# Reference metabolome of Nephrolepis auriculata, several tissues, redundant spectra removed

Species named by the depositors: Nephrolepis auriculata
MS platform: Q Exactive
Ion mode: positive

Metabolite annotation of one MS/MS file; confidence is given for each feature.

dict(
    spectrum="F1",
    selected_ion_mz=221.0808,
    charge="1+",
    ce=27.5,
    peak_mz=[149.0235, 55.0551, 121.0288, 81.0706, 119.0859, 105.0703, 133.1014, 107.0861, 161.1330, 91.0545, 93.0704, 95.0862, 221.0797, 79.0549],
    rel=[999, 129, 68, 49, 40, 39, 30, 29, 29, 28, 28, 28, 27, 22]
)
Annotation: Composition C12H13O4+; not identified further.
Assigned peaks: m/z 55.0551 C4H7+; m/z 81.0706 C6H9+; m/z 119.0859 C9H11+; m/z 121.0288 C7H5O2+; m/z 149.0235 C8H5O3+ (loss of C4H8O); m/z 221.0797 precursor

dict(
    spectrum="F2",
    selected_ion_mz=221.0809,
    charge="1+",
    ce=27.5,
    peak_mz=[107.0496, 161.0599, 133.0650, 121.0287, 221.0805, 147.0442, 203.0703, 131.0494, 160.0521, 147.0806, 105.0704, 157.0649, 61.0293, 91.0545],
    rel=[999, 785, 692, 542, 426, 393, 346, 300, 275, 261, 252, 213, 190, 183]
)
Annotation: Composition C12H13O4+; not identified further.
Assigned peaks: m/z 61.0293 C2H5O2+; m/z 91.0545 C7H7+; m/z 105.0704 C8H9+; m/z 107.0496 C7H7O+; m/z 121.0287 C7H5O2+; m/z 131.0494 C9H7O+ (loss of C3H6O3); m/z 133.0650 C9H9O+ (loss of C3H4O3); m/z 147.0442 C9H7O2+ (loss of C3H6O2); m/z 147.0806 C10H11O+ (loss of C2H2O3); m/z 157.0649 C11H9O+ (loss of CH2O2 + H2O); m/z 160.0521 C10H8O2+•; m/z 161.0599 C10H9O2+ (loss of C2H4O2); m/z 203.0703 C12H11O3+ (loss of H2O); m/z 221.0805 precursor

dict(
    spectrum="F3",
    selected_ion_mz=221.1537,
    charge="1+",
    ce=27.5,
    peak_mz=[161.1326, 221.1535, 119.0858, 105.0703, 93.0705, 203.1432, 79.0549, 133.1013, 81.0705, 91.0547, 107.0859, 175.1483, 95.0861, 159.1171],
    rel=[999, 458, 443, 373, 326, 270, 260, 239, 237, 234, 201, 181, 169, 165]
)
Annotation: Composition C14H21O2+; not identified further.
Assigned peaks: m/z 79.0549 C6H7+; m/z 81.0705 C6H9+; m/z 91.0547 C7H7+; m/z 93.0705 C7H9+; m/z 95.0861 C7H11+; m/z 105.0703 C8H9+; m/z 107.0859 C8H11+; m/z 119.0858 C9H11+; m/z 133.1013 C10H13+ (loss of C4H8O2); m/z 159.1171 C12H15+ (loss of C2H6O2); m/z 161.1326 C12H17+ (loss of C2H4O2); m/z 175.1483 C13H19+ (loss of CH2O2); m/z 203.1432 C14H19O+ (loss of H2O); m/z 221.1535 precursor
